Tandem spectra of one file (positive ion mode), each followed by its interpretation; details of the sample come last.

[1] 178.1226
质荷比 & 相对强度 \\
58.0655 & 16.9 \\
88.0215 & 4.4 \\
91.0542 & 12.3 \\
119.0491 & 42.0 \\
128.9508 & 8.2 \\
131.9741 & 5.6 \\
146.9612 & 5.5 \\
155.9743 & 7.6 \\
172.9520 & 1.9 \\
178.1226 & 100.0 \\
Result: Ion formula C11H16NO+; adduct and structure open. Estimated probability 1.00. Elutes at 171 s.
Ranked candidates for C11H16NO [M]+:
28% (2-formylphenyl)methyl-trimethylazanium, C[N+](C)(C)Cc1ccccc1C=O
17% trimethyl(phenacyl)azanium, C[N+](C)(C)CC(=O)c1ccccc1
11% (3-formylphenyl)methyl-trimethylazanium, C[N+](C)(C)Cc1cccc(C=O)c1
7% (4-formylphenyl)methyl-trimethylazanium, C[N+](C)(C)Cc1ccc(C=O)cc1
37% none of these
Peak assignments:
58.0655: C3H8N+
91.0542: C7H7+
119.0491: C8H7O+
178.1226: precursor

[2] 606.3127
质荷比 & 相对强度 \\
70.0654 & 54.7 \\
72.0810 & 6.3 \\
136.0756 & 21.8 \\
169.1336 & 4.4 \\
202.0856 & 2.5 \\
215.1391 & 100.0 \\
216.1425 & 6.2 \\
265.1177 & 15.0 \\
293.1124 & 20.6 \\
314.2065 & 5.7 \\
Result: Ion formula C29H44N5O9+; adduct and structure open. Class: Polypeptides. Estimated probability 0.98. Elutes at 174 s.
Peak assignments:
70.0654: C4H8N+
72.0810: C4H10N+
136.0756: C8H10NO+
169.1336: C9H17N2O+
215.1391: C10H19N2O3+
265.1177: C13H17N2O4+
293.1124: C14H17N2O5+
314.2065: C15H28N3O4+

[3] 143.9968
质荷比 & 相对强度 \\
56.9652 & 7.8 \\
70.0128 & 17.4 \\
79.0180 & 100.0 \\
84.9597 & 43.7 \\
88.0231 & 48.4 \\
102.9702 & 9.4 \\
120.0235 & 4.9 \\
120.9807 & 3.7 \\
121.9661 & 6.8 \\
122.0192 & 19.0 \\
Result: No confident match or formula. Elutes at 176 s.

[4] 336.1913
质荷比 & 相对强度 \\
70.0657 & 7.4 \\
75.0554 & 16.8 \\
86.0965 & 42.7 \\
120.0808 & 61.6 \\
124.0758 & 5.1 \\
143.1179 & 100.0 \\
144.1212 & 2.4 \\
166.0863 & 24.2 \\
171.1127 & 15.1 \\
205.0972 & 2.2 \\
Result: Ion C17H26N3O4+, likely [M+H]+ of C17H25N3O4; structure open. Estimated probability 0.98. Elutes at 177 s.
Ranked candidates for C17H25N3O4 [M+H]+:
20% Gly-Leu-Phe, CC(C)CC(NC(=O)CN)C(=O)NC(Cc1ccccc1)C(=O)O
5% Leu-Gly-Phe, CC(C)CC(N)C(=O)NCC(=O)NC(Cc1ccccc1)C(=O)O
4% Val-Ala-Phe, CC(NC(=O)C(N)C(C)C)C(=O)NC(Cc1ccccc1)C(=O)O
71% none of these
Peak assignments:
70.0657: C4H8N+
75.0554: C2H7N2O+
86.0965: C5H12N+
120.0808: C8H10N+
124.0758: C7H10NO+
143.1179: C7H15N2O+
166.0863: C9H12NO2+
171.1127: C8H15N2O2+

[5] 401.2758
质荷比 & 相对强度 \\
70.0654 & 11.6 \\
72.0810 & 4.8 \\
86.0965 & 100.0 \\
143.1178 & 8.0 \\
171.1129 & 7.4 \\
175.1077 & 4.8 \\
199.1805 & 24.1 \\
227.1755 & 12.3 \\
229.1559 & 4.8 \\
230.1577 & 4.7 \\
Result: Ion C19H37N4O5+, likely [M+H]+ of C19H36N4O5; structure open. Estimated probability 0.98. Elutes at 177 s.
Peak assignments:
70.0654: C4H8N+
72.0810: C4H10N+
86.0965: C5H12N+
143.1178: C7H15N2O+
171.1129: C8H15N2O2+
175.1077: C7H15N2O3+
199.1805: C11H23N2O+
227.1755: C12H23N2O2+

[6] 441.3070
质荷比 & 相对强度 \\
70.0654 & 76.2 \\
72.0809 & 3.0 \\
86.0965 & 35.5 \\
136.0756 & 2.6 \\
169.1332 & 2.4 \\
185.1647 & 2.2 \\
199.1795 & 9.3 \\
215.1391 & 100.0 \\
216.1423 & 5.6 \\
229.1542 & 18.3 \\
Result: Ion C22H41N4O5+, likely [M+H]+ of C22H40N4O5; structure open. Class: Polypeptides. Estimated probability 1.00. Elutes at 178 s.
Ranked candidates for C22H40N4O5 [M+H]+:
4% CCC(C)C(NC(=O)C(N)CC(C)C)C(=O)N1CCCC1C(=O)NC(C(=O)O)C(C)C (in silico)
3% CC(C)CC(N)C(=O)NC(CC(C)C)C(=O)N1CCCC1C(=O)NC(C(=O)O)C(C)C (in silico)
3% CCC(C)C(N)C(=O)NC(C(=O)N1CCCC1C(=O)NC(C(=O)O)C(C)C)C(C)CC (in silico)
90% none of these
Peak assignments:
70.0654: C4H8N+
86.0965: C5H12N+
199.1795: C11H23N2O+
215.1391: C10H19N2O3+
229.1542: C11H21N2O3+

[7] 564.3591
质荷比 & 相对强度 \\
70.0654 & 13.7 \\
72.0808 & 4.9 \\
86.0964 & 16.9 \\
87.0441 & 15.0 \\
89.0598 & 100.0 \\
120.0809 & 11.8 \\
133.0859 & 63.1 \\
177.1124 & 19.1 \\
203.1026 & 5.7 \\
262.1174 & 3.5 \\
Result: dodecaethylene glycol, OCCOCCOCCOCCOCCOCCOCCOCCOCCOCCOCCOCCO; C24H50O13, [M+NH4]+. No standard was run. Class: Organooxygen compounds. Estimated probability 0.92. Elutes at 180 s.
Ranked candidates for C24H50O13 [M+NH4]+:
92% dodecaethylene glycol, OCCOCCOCCOCCOCCOCCOCCOCCOCCOCCOCCOCCO
8% none of these
Peak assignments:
87.0441: C4H7O2+
89.0598: C4H9O2+ from *CCOCCO
133.0859: C6H13O3+ from *CCOCCOCCO
177.1124: C8H17O4+ from *CCOCCOCCOCCO

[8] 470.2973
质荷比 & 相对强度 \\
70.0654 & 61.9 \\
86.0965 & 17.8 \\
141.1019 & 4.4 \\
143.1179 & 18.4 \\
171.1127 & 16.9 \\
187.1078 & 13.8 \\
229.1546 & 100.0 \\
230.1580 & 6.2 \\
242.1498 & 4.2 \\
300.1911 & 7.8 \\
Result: Ion C22H40N5O6+, likely [M+H]+ of C22H39N5O6; structure open. Estimated probability 0.97. Elutes at 180 s.
Peak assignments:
70.0654: C4H8N+
86.0965: C5H12N+
141.1019: C7H13N2O+
143.1179: C7H15N2O+
171.1127: C8H15N2O2+
187.1078: C8H15N2O3+
229.1546: C11H21N2O3+
242.1498: C11H20N3O3+
300.1911: C14H26N3O4+

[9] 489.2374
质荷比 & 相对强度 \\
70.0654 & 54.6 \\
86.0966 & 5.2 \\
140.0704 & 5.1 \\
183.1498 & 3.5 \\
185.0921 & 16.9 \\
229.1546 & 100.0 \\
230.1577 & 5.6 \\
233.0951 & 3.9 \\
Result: Ion formula C21H37N4O7S+; adduct and structure open. Estimated probability 0.98. Elutes at 181 s.
Peak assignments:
70.0654: C4H8N+
86.0966: C5H12N+
140.0704: C7H10NO2+
185.0921: C8H13N2O3+
229.1546: C11H21N2O3+

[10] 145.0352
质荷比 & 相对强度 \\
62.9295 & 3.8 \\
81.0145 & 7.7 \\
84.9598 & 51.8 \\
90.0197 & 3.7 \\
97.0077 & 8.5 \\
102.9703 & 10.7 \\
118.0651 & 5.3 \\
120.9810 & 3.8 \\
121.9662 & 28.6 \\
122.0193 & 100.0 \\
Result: Unassigned. Elutes at 182 s.

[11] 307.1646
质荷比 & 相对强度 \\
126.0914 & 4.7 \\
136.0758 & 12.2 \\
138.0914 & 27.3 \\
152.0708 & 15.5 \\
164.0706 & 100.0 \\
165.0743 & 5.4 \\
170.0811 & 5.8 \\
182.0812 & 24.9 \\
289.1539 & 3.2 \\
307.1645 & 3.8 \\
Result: Ion formula C16H23N2O4+; adduct and structure open. Estimated probability 0.99. Elutes at 182 s.
Peak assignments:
126.0914: C7H12NO+
136.0758: C8H10NO+
138.0914: C8H12NO+
152.0708: C8H10NO2+
164.0706: C9H10NO2+
170.0811: C8H12NO3+
182.0812: C9H12NO3+
307.1645: precursor

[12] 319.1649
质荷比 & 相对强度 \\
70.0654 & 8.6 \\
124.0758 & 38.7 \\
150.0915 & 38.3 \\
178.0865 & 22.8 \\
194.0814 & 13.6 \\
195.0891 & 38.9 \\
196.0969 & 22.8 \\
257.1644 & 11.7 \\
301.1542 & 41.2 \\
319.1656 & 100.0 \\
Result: Ion formula C17H23N2O4+; adduct and structure open. Estimated probability 0.98. Elutes at 186 s.
Peak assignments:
70.0654: C4H8N+
124.0758: C7H10NO+
150.0915: C9H12NO+
178.0865: C10H12NO2+
194.0814: C10H12NO3+
195.0891: C10H13NO3+•
196.0969: C10H14NO3+
257.1644: C16H21N2O+
301.1542: C17H21N2O3+
319.1656: precursor

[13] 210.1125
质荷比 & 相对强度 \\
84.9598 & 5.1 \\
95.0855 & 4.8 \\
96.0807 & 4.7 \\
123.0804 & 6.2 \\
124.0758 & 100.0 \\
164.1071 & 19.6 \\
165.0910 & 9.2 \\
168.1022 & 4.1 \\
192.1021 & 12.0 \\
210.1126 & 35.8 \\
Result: Ion C11H16NO3+, likely [M+H]+ of C11H15NO3; structure open. Estimated probability 0.79. Elutes at 187 s.
Peak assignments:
95.0855: C7H11+
96.0807: C6H10N+
123.0804: C8H11O+
124.0758: C7H10NO+
164.1071: C10H14NO+
165.0910: C10H13O2+
168.1022: C9H14NO2+
192.1021: C11H14NO2+
210.1126: precursor

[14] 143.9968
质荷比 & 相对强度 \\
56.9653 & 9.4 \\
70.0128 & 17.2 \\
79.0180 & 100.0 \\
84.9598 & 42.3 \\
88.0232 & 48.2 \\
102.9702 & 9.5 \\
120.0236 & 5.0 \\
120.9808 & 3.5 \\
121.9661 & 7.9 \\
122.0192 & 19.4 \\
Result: No confident match or formula. Elutes at 187 s.

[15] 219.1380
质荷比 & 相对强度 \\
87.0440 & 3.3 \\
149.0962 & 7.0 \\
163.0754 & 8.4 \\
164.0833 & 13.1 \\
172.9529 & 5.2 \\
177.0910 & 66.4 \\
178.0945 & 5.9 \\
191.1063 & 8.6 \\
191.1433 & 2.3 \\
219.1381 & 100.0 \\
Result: Ion formula C14H19O2+; adduct and structure open. Estimated probability 0.99. Elutes at 194 s.
Ranked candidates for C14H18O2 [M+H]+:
24% 2,2,7,7-tetramethyl-3,6-dihydrofuro[3,2-g][1]benzofuran, CC1(C)Cc2ccc3c(c2O1)OC(C)(C)C3
17% 2,2-dimethyl-7-(2-methylprop-2-enoxy)-3H-1-benzofuran, C=C(C)COc1cccc2c1OC(C)(C)C2
59% none of these
Peak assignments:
87.0440: C4H7O2+
149.0962: C10H13O+
163.0754: C10H11O2+
164.0833: C10H12O2+•
177.0910: C11H13O2+
191.1063: C12H15O2+
219.1381: precursor

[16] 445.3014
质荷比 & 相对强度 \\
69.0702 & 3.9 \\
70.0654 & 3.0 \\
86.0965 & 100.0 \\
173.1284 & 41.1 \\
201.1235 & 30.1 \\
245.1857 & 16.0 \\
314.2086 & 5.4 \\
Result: Ion C21H41N4O6+, likely [M+H]+ of C21H40N4O6; structure open. Estimated probability 0.98. Elutes at 198 s.
Peak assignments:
86.0965: C5H12N+
173.1284: C8H17N2O2+
201.1235: C9H17N2O3+
245.1857: C12H25N2O3+

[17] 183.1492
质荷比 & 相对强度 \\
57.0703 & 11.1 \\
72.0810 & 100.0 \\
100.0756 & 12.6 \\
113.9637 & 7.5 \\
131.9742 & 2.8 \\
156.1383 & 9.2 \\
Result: Ion formula C10H19N2O+; adduct and structure open. Estimated probability 1.00. Elutes at 199 s.
Peak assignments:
57.0703: C4H9+
72.0810: C4H10N+
100.0756: C5H10NO+
156.1383: C9H18NO+

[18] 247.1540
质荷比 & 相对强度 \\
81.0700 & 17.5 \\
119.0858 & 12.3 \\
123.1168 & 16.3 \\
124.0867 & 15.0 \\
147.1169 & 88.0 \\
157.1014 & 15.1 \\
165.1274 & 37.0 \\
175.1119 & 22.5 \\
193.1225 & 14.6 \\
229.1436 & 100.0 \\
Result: Ion C12H23O5+, likely [M+H]+ of C12H22O5; structure open. Estimated probability 1.00. Elutes at 202 s.
Ranked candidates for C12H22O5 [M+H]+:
43% 3-hydroxydodecanedioic acid, O=C(O)CCCCCCCCC(O)CC(=O)O
8% 6-hydroxydodecanedioic acid, O=C(O)CCCCCC(O)CCCCC(=O)O
5% 5-hydroxydodecanedioic acid, O=C(O)CCCCCCC(O)CCCC(=O)O
44% none of these
Peak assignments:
81.0700: C6H9+
119.0858: C9H11+
123.1168: C9H15+
147.1169: C11H15+
157.1014: C12H13+
165.1274: C11H17O+
175.1119: C12H15O+
193.1225: C12H17O2+
229.1436: C12H21O4+

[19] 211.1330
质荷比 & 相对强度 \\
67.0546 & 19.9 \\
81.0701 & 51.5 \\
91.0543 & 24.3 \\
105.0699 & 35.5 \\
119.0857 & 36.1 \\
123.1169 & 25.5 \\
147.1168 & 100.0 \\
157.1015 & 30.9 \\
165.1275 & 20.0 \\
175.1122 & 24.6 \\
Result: Ion formula C12H19O3+; adduct and structure open. May be an in-source fragment. Estimated probability 1.00. Elutes at 203 s.
Peak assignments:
67.0546: C5H7+
81.0701: C6H9+
91.0543: C7H7+
105.0699: C8H9+
119.0857: C9H11+
123.1169: C9H15+
147.1168: C11H15+
157.1015: C12H13+
165.1275: C11H17O+
175.1122: C12H15O+

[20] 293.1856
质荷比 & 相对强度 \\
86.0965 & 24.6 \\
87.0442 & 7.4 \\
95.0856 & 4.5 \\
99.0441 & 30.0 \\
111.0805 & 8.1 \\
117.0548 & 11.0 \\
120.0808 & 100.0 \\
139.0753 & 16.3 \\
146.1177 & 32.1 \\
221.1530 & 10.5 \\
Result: Ion C16H25N2O3+, likely [M+H]+ of C16H24N2O3; structure open. Estimated probability 0.93. Elutes at 203 s.
Ranked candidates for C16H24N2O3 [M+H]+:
20% COC(=O)C(CC(C)C)NC(=O)C(N)Cc1ccccc1
80% none of these
Peak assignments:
86.0965: C5H12N+
87.0442: C4H7O2+
95.0856: C7H11+
99.0441: C5H7O2+
111.0805: C7H11O+
117.0548: C5H9O3+
120.0808: C8H10N+
139.0753: C8H11O2+
146.1177: C7H16NO2+
221.1530: C14H21O2+

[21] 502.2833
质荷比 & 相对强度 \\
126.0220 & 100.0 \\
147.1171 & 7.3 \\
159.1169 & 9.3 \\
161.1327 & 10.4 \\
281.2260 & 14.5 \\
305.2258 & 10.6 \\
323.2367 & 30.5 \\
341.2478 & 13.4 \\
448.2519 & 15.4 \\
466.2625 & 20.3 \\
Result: Ion C25H44NO7S+, likely [M+H]+ of C25H43NO7S; structure open. Estimated probability 0.97. Elutes at 205 s.
Ranked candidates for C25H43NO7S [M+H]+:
13% CC(CC(=O)NCCS(=O)(=O)O)C1CCC2C3C(O)C(O)C4CC(O)CCC4(C)C3CCC12C (in silico)
6% CC(CC(=O)NCCS(=O)(=O)O)C1CCC2C3C(O)CC4CC(O)CCC4(C)C3CC(O)C12C
3% CC12CCC(O)CC1CC(O)C1C2CCC2(C)C(C(CO)CC(=O)NCCS(=O)(=O)O)CCC12 (in silico)
78% none of these
Peak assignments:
126.0220: C2H8NO3S+
147.1171: C11H15+
159.1169: C12H15+
161.1327: C12H17+
305.2258: C23H29+
323.2367: C23H31O+
341.2478: C23H33O2+
448.2519: C25H38NO4S+
466.2625: C25H40NO5S+

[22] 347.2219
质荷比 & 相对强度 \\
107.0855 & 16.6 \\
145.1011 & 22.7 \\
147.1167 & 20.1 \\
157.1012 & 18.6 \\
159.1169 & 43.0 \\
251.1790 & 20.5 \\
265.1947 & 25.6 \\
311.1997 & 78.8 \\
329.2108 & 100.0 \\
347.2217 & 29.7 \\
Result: Level 3: related to the [M+H]+ ion of Digitoxigenin, CC12CCC(O)CC1CCC1C2CCC2(C)C(C3=CC(=O)OC3)CCC12O, with -C2H4 (-28.0313 Da). Formula C21H30O4, [M+H]+. Treat the relationship as a lead only. Elutes at 206 s.
Peak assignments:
107.0855: C8H11+
145.1011: C11H13+
147.1167: C11H15+
157.1012: C12H13+
159.1169: C12H15+
251.1790: C19H23+
265.1947: C20H25+
311.1997: C21H27O2+
329.2108: C21H29O3+
347.2217: precursor

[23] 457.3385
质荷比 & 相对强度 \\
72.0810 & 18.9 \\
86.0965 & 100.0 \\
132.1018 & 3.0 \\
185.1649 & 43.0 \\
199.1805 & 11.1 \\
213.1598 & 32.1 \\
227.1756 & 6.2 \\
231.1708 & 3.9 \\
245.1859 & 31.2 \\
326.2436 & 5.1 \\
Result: Ion C23H45N4O5+, likely [M+H]+ of C23H44N4O5; structure open. Estimated probability 1.00. Elutes at 209 s.
Peak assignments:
72.0810: C4H10N+
86.0965: C5H12N+
185.1649: C10H21N2O+
199.1805: C11H23N2O+
213.1598: C11H21N2O2+
227.1756: C12H23N2O2+
245.1859: C12H25N2O3+
326.2436: C17H32N3O3+

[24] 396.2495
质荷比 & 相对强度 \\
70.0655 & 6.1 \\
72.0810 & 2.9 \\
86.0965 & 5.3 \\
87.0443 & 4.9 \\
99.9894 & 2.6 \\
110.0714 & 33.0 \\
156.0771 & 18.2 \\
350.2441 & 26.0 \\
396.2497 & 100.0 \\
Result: Ion C20H34N3O5+, likely [M+H]+ of C20H33N3O5; structure open. Class: Carboxylic acids and derivatives. Estimated probability 0.95. Elutes at 209 s.
Ranked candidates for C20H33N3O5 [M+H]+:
20% O=C(O)CCCCCCCCCCCCC(=O)NC(Cc1cnc[nH]1)C(=O)O (in silico)
80% none of these
Peak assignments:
70.0655: C4H8N+
72.0810: C4H10N+
86.0965: C5H12N+
87.0443: C4H7O2+
110.0714: C5H8N3+
156.0771: C6H10N3O2+
350.2441: C19H32N3O3+
396.2497: precursor

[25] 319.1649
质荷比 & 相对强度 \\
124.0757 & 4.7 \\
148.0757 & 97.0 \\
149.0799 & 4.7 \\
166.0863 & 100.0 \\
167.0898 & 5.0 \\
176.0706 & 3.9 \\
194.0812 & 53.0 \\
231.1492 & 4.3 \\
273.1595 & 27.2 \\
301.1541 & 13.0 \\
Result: Ion formula C17H23N2O4+; adduct and structure open. Estimated probability 1.00. Elutes at 211 s.
Peak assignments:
124.0757: C7H10NO+
148.0757: C9H10NO+
166.0863: C9H12NO2+
194.0812: C10H12NO3+
231.1492: C14H19N2O+
273.1595: C16H21N2O2+
301.1541: C17H21N2O3+

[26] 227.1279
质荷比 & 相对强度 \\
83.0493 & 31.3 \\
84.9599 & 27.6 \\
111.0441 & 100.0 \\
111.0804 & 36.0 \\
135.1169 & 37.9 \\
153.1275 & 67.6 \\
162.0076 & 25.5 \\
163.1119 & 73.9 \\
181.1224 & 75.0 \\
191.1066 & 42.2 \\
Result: Ion formula C12H19O4+; adduct and structure open. May be an in-source fragment. Estimated probability 1.00. Elutes at 212 s.
Peak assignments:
83.0493: C5H7O+
111.0441: C6H7O2+
111.0804: C7H11O+
135.1169: C10H15+
153.1275: C10H17O+
163.1119: C11H15O+
181.1224: C11H17O2+
191.1066: C12H15O2+

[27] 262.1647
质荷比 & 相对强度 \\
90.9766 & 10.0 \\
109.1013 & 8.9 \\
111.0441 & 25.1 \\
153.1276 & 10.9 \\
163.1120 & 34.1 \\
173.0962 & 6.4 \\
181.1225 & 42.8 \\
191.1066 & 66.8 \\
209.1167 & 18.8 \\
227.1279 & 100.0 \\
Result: Ion C12H24NO5+, likely [M+NH4]+ of C12H20O5; structure open. Estimated probability 0.98. Elutes at 212 s.
Ranked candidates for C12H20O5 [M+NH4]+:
30% 4-Oxododecanedioic acid, O=C(O)CCCCCCCC(=O)CCC(=O)O
4% 6-Oxododecanedioic acid, O=C(O)CCCCCC(=O)CCCCC(=O)O
66% none of these
Peak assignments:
109.1013: C8H13+
111.0441: C6H7O2+
153.1276: C10H17O+
163.1120: C11H15O+
173.0962: C12H13O+
181.1225: C11H17O2+
191.1066: C12H15O2+
209.1167: C12H17O3+
227.1279: C12H19O4+

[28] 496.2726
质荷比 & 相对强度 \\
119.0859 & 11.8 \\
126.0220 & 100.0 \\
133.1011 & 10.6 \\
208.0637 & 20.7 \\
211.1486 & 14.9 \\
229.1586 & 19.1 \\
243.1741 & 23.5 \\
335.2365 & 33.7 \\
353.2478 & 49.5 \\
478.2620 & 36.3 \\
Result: Ion formula C26H42NO6S+; adduct and structure open. Estimated probability 1.00. Elutes at 214 s.
Peak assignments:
119.0859: C9H11+
126.0220: C2H8NO3S+
133.1011: C10H13+
208.0637: C7H14NO4S+
211.1486: C16H19+
229.1586: C16H21O+
243.1741: C17H23O+
335.2365: C24H31O+
353.2478: C24H33O2+
478.2620: C26H40NO5S+

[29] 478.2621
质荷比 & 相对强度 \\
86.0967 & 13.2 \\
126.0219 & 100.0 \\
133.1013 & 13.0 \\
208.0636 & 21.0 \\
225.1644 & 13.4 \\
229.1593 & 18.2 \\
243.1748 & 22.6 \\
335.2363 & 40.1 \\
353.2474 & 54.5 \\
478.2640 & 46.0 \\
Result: Ion formula C26H40NO5S+; adduct and structure open. Class: Steroids and steroid derivatives. Estimated probability 0.99. May be an in-source fragment of scan 28. Elutes at 214 s.
Peak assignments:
86.0967: C5H12N+
126.0219: C2H8NO3S+
133.1013: C10H13+
208.0636: C7H14NO4S+
225.1644: C17H21+
229.1593: C16H21O+
243.1748: C17H23O+
335.2363: C24H31O+
353.2474: C24H33O2+
478.2640: precursor

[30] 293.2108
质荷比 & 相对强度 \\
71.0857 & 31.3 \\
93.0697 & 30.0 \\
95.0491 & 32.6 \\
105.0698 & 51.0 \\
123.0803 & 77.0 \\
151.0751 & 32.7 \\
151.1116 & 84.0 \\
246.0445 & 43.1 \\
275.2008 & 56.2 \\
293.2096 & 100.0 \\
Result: Ion formula C18H29O3+; adduct and structure open. Estimated probability 1.00. Elutes at 215 s.
Peak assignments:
71.0857: C5H11+
93.0697: C7H9+
95.0491: C6H7O+
105.0698: C8H9+
123.0803: C8H11O+
151.0751: C9H11O2+
151.1116: C10H15O+
275.2008: C18H27O2+
293.2096: precursor

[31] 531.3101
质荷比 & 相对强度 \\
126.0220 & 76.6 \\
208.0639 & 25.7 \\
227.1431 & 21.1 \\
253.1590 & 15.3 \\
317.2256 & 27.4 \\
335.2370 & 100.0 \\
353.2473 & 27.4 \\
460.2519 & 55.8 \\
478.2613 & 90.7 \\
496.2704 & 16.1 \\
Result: Ion C26H47N2O7S+, likely [M+NH4]+ of C26H43NO7S; structure open. Class: Steroids and steroid derivatives. Estimated probability 0.97. Elutes at 216 s.
Ranked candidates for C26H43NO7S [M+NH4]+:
44% 7-oxo-taurodeoxycholate, CC(CCC(=O)NCCS(=O)(=O)O)C1CCC2C3C(=O)CC4CC(O)CCC4(C)C3CC(O)C12C
56% none of these
Peak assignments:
126.0220: C2H8NO3S+
208.0639: C7H14NO4S+
227.1431: C16H19O+
460.2519: C26H38NO4S+
478.2613: C26H40NO5S+

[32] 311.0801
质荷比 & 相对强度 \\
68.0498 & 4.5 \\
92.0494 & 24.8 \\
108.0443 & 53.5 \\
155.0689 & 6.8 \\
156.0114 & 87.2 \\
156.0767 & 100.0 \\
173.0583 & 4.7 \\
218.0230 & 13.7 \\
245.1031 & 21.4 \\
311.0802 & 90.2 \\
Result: [M+H]+, C12H14N4O4S, COc1cc(NS(=O)(=O)c2ccc(N)cc2)nc(OC)n1, Sulfadimethoxine [level 2] The spectrum does not separate it from Sulfadoxine (COc1ncnc(NS(=O)(=O)c2ccc(N)cc2)c1OC). Elutes at 216 s.
Peak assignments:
68.0498: C4H6N+
92.0494: C6H6N+
108.0443: C6H6NO+
156.0114: C6H6NO2S+
156.0767: C6H10N3O2+
218.0230: C6H8N3O4S+
245.1031: C12H13N4O2+
311.0802: precursor

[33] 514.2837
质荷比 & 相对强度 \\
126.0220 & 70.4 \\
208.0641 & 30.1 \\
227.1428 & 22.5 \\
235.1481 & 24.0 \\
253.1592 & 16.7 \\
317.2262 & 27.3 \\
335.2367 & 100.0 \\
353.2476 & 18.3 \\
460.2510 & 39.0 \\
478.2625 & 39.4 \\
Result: Ion formula C26H44NO7S+; adduct and structure open. Estimated probability 1.00. Elutes at 217 s.
Peak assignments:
126.0220: C2H8NO3S+
208.0641: C7H14NO4S+
227.1428: C16H19O+
235.1481: C18H19+
253.1592: C18H21O+
317.2262: C24H29+
335.2367: C24H31O+
353.2476: C24H33O2+
460.2510: C26H38NO4S+
478.2625: C26H40NO5S+

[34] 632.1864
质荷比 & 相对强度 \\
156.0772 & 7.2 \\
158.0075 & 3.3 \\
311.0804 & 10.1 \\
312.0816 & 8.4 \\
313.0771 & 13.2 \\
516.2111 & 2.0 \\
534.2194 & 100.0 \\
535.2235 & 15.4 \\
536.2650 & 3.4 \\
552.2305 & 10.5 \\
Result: No confident match or formula. Elutes at 218 s.

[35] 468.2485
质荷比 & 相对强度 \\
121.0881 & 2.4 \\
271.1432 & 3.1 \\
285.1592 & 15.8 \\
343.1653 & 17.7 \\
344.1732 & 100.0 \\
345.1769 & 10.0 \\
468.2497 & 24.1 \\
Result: Ion formula C26H34N3O5+; adduct and structure open. May be an in-source fragment. Estimated probability 0.95. Elutes at 218 s.
Peak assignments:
285.1592: C17H21N2O2+
343.1653: C19H23N2O4+
344.1732: C19H24N2O4+•
468.2497: precursor

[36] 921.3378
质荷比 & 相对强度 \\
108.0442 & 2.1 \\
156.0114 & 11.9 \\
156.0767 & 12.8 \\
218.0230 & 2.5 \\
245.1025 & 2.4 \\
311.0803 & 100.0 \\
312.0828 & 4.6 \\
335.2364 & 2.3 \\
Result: No annotation. Elutes at 219 s.

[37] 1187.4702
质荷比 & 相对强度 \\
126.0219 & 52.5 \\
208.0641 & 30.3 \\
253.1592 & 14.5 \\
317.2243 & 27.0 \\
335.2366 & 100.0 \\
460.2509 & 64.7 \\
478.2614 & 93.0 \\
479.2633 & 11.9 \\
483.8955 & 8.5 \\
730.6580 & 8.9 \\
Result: No confident match or formula. Elutes at 220 s.

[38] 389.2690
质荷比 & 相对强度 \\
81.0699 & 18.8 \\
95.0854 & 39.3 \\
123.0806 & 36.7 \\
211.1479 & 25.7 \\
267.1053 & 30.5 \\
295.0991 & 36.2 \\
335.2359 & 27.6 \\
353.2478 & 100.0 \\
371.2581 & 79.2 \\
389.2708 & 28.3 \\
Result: Ion formula C24H37O4+; adduct and structure open. Estimated probability 1.00. Elutes at 221 s.
Peak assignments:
81.0699: C6H9+
95.0854: C7H11+
123.0806: C8H11O+
211.1479: C16H19+
335.2359: C24H31O+
353.2478: C24H33O2+
371.2581: C24H35O3+
389.2708: precursor

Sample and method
Organism: Mus musculus
Instrument: Q Exactive
Preparation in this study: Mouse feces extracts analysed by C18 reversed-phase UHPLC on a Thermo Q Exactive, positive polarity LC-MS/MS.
Material: feces
Medium: high-fat diet
Study: SEED - Fpr1
